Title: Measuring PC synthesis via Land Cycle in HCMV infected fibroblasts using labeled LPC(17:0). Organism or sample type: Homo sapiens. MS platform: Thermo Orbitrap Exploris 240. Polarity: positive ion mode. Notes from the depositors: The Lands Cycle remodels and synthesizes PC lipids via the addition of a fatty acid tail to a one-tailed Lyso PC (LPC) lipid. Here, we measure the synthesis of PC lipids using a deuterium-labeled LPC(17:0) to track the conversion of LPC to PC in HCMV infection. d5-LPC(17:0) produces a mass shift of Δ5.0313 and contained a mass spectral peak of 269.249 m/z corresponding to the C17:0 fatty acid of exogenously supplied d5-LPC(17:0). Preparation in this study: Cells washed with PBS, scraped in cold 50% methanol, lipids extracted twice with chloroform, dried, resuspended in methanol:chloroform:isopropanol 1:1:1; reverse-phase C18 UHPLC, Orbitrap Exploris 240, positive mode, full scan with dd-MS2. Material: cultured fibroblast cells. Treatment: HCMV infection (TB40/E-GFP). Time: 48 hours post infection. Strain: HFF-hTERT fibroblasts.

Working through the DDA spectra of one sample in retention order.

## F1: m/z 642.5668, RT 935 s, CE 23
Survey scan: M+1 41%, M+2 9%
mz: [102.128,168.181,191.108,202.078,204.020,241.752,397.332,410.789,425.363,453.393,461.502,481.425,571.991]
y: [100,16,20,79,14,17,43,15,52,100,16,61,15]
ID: Ion formula C38H76NO6+; adduct and structure open. Confidence 1.00.
Peaks: 425.363 C26H49O4+; 453.393 C28H53O4+; 481.425 C30H57O4+

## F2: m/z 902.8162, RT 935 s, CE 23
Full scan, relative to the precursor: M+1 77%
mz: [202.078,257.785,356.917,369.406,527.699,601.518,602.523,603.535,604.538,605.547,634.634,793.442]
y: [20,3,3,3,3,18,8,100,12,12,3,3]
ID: [M+NH4]+ of TG 54:3, C57H104O6 (rule-based lipid annotation).
Peaks: 202.078 C16H10+•; 601.518 C39H69O4+; 603.535 C39H71O4+

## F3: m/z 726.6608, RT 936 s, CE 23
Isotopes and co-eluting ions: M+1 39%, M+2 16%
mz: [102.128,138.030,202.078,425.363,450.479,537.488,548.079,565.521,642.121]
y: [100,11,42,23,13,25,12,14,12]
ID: Ion formula C44H88NO6+; adduct and structure open. Confidence 1.00.
Peaks: 425.363 C26H49O4+; 537.488 C34H65O4+

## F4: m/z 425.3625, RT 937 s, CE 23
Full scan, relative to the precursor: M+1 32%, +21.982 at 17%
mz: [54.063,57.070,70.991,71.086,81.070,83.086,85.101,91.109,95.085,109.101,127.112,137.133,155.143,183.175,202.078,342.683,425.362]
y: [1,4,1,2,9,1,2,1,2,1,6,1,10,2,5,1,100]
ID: Ion formula C26H49O4+; adduct and structure open. May be an in-source fragment. Confidence 1.00.
Peaks: 57.070 C4H9+; 71.086 C5H11+; 81.070 C6H9+; 83.086 C6H11+; 85.101 C6H13+; 95.085 C7H11+; 109.101 C8H13+; 127.112 C8H15O+; 137.133 C10H17+; 155.143 C10H19O+; 183.175 C12H23O+; 425.362 precursor

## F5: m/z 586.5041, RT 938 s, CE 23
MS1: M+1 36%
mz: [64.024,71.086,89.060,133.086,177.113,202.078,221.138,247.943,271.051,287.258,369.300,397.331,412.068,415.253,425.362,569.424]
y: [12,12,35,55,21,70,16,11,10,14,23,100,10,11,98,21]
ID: Ion formula probably C34H68NO6+.
Peaks: 71.086 C5H11+; 287.258 C17H35O3+; 369.300 C22H41O4+; 397.331 C24H45O4+; 425.362 C26H49O4+

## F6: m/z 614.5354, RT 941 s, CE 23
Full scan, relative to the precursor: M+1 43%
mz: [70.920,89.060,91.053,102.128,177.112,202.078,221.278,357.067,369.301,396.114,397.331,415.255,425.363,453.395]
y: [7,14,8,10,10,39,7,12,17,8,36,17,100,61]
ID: Likely formula C36H68O6 ([M+NH4]+, ion C36H72NO6+). Confidence 0.98.
Peaks: 91.053 C7H7+; 369.301 C22H41O4+; 397.331 C24H45O4+; 425.363 C26H49O4+; 453.395 C28H53O4+

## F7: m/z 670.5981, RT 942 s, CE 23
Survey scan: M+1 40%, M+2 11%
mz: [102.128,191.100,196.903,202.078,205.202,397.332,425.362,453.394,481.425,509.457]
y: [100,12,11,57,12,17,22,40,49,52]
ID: Ion formula C40H80NO6+; adduct and structure open. Confidence 0.97.
Peaks: 397.332 C24H45O4+; 425.362 C26H49O4+; 453.394 C28H53O4+; 481.425 C30H57O4+; 509.457 C32H61O4+

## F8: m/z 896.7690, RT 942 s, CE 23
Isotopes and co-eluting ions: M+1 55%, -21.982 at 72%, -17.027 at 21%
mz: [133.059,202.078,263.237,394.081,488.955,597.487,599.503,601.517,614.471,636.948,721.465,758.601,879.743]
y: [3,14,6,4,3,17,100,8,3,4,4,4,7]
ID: triacylglycerol; TG 54:6; C57H98O6; [M+NH4]+.
Peaks: 202.078 C16H10+•; 263.237 C18H31O+; 597.487 C39H65O4+; 599.503 C39H67O4+; 601.517 C39H69O4+; 879.743 C57H99O6+ loss of NH3
